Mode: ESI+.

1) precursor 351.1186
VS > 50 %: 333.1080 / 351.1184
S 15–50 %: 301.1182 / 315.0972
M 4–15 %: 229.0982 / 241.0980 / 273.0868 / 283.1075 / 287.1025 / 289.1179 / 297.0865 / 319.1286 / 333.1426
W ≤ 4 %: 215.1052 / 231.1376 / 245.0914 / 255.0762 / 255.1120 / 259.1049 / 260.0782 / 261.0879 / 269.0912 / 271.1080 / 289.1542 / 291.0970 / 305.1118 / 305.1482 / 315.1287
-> Ion formula C16H19N2O7+; adduct and structure open. RT = 3.3 min

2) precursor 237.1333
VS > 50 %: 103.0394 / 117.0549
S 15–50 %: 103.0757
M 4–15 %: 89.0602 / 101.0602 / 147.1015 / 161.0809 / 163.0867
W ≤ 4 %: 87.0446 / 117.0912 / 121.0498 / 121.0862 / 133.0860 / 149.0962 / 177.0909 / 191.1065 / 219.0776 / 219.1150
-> Likely formula C10H20O6 ([M+H]+, ion C10H21O6+). RT = 3.3 min

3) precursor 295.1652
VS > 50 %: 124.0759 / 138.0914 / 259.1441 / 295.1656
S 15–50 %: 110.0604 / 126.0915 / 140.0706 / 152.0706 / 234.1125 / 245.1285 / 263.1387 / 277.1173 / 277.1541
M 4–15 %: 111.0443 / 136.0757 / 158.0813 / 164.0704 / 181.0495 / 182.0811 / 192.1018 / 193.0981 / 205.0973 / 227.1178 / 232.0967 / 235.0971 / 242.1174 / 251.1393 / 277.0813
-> Best ion formula, uncertain: C15H23N2O4+. RT = 3.4 min

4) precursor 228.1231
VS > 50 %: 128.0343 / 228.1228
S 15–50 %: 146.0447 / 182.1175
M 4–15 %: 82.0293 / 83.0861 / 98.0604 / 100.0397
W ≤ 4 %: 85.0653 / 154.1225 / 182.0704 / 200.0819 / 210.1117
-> Ion formula C11H18NO4+; adduct and structure open. RT = 3.5 min

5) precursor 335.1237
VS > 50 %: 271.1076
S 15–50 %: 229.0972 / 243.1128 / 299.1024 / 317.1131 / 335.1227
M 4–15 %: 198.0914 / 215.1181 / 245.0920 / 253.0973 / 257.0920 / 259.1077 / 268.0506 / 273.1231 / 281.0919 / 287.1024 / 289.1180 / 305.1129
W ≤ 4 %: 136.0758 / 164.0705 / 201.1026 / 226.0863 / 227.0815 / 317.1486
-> Ion formula C16H19N2O6+; adduct and structure open. RT = 3.3 min

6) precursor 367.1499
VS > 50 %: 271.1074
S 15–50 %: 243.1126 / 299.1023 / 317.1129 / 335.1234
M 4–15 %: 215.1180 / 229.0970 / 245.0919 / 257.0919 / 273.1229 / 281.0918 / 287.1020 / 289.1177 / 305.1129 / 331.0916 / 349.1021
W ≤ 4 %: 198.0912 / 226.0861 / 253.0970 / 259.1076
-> Likely formula C17H22N2O7 ([M+H]+, ion C17H23N2O7+). RT = 3.3 min

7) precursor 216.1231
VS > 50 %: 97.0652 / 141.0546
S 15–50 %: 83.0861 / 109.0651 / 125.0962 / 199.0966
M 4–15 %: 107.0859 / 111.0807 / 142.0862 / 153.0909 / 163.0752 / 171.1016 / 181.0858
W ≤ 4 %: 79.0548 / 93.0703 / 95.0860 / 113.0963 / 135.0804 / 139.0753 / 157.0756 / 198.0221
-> Likely formula C10H14O4 ([M+NH4]+, ion C10H18NO4+). RT = 3.6 min

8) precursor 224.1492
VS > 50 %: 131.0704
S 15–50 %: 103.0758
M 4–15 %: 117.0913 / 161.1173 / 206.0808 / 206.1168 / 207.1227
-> Ion formula C9H22NO5+; adduct and structure open. RT = 3.6 min

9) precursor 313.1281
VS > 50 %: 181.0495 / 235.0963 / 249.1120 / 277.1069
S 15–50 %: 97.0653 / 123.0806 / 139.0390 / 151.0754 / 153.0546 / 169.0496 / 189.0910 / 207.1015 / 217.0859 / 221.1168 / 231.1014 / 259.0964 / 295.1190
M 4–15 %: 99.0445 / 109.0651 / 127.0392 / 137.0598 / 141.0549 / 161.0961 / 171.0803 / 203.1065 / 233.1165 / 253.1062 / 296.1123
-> Likely formula C15H20O7 ([M+H]+, ion C15H21O7+). RT = 3.3 min

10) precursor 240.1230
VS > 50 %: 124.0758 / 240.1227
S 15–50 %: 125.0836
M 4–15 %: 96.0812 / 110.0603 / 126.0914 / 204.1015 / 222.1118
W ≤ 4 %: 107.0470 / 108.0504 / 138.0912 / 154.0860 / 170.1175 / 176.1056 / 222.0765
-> Ion formula C12H18NO4+; adduct and structure open. RT = 3.6 min

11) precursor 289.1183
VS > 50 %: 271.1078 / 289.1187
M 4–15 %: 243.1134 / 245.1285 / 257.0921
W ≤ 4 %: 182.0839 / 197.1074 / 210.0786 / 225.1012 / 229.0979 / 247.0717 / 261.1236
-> Likely formula C15H16N2O4 ([M+H]+, ion C15H17N2O4+). RT = 3.4 min

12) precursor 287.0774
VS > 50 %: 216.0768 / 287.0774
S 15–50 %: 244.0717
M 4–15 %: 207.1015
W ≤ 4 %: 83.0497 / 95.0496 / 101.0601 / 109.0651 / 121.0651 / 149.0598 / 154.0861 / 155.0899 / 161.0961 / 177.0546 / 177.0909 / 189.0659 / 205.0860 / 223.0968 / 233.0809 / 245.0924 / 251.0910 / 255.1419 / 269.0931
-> Likely formula C13H10N4O4 ([M+H]+, ion C13H11N4O4+). Likely class: Pteridines and derivatives. RT = 3.4 min

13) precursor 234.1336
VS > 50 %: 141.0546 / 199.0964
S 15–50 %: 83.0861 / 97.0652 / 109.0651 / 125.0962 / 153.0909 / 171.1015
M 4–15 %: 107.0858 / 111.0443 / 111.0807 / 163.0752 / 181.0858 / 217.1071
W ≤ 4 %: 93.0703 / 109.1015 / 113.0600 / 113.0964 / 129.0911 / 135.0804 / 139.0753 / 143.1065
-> Likely formula C10H16O5 ([M+NH4]+, ion C10H20NO5+). RT = 3.6 min

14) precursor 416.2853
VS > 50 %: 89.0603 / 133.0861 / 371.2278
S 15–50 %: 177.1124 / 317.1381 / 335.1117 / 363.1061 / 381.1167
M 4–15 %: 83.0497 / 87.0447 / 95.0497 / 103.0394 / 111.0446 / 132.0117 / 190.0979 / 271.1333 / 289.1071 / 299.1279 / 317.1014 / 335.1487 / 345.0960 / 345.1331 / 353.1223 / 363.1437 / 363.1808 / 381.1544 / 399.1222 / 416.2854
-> Likely formula C18H38O9 ([M+NH4]+, ion C18H42NO9+). Likely class: Organooxygen compounds. RT = 3.6 min

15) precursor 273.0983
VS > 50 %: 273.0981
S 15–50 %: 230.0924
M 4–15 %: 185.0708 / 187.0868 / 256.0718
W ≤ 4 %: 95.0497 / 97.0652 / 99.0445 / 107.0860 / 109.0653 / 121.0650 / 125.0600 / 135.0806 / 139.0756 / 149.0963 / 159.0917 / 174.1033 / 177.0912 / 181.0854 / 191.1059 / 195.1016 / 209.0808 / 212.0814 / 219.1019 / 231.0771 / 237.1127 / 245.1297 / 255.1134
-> Best ion formula, uncertain: C13H13N4O3+. RT = 3.5 min

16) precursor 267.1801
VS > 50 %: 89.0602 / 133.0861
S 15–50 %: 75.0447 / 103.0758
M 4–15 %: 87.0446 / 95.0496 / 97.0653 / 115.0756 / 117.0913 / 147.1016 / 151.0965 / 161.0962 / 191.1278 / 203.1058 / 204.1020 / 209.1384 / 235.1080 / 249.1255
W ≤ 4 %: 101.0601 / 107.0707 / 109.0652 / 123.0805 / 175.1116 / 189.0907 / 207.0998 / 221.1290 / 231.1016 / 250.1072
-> Likely formula C12H26O6 ([M+H]+, ion C12H27O6+). RT = 3.6 min

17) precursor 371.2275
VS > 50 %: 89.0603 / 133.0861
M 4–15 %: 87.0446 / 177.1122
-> Ion formula C16H35O9+; adduct and structure open. Likely class: Organooxygen compounds. RT = 3.6 min

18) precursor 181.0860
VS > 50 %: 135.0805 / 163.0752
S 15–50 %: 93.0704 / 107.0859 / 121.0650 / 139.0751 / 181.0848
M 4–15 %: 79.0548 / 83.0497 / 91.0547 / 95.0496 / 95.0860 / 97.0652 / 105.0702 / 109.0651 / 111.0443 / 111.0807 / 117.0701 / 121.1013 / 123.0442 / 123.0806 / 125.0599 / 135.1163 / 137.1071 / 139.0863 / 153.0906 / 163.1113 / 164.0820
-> Ion formula C10H13O3+; adduct and structure open. RT = 3.5 min

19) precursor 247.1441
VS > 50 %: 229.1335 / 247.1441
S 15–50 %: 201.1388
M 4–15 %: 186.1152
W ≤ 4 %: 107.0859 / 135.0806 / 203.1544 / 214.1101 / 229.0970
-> Ion formula C14H19N2O2+; adduct and structure open. RT = 3.7 min

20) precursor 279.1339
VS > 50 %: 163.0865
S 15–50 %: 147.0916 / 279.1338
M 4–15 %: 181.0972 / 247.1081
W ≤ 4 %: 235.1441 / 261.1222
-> Likely formula C14H18N2O4 ([M+H]+, ion C14H19N2O4+). Likely class: Nucleoside and nucleotide analogues. RT = 3.5 min.
Chance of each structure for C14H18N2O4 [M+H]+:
  alpha-ribazole, Cc1cc2ncn(C3OC(CO)C(O)C3O)c2cc1C, p=40%
  other, p=60%

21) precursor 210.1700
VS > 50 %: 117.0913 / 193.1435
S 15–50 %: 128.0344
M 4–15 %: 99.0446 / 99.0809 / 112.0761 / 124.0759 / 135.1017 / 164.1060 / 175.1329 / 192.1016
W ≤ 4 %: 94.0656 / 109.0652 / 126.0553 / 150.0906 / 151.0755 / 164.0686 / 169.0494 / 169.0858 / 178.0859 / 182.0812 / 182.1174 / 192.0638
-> Likely formula C9H20O4 ([M+NH4]+, ion C9H24NO4+). Likely class: Organooxygen compounds. RT = 3.5 min.
Chance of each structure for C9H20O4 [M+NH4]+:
  1-[2-(2-hydroxypropoxy)propoxy]propan-2-ol, CC(O)COCC(C)OCC(C)O, p=12%
  3-[3-(3-hydroxypropoxy)propoxy]propan-1-ol, OCCCOCCCOCCCO, p=8%
  other, p=80%

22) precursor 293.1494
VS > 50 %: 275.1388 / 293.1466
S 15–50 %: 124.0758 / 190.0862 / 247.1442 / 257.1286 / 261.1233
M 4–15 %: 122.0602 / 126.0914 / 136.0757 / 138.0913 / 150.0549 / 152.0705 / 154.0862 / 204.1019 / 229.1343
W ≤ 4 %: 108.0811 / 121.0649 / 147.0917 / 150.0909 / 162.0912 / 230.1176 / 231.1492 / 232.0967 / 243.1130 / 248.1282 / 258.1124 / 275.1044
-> No confident match or formula. RT = 3.6 min

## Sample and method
Source given for the study: Bacillariophyta
Acquired on: Q Exactive
Preparation in this study: Culture extracts concentrated by PPL solid-phase extraction; analysed on a Q Exactive LC-MS.
Extract: PPL solid-phase extraction
Dataset: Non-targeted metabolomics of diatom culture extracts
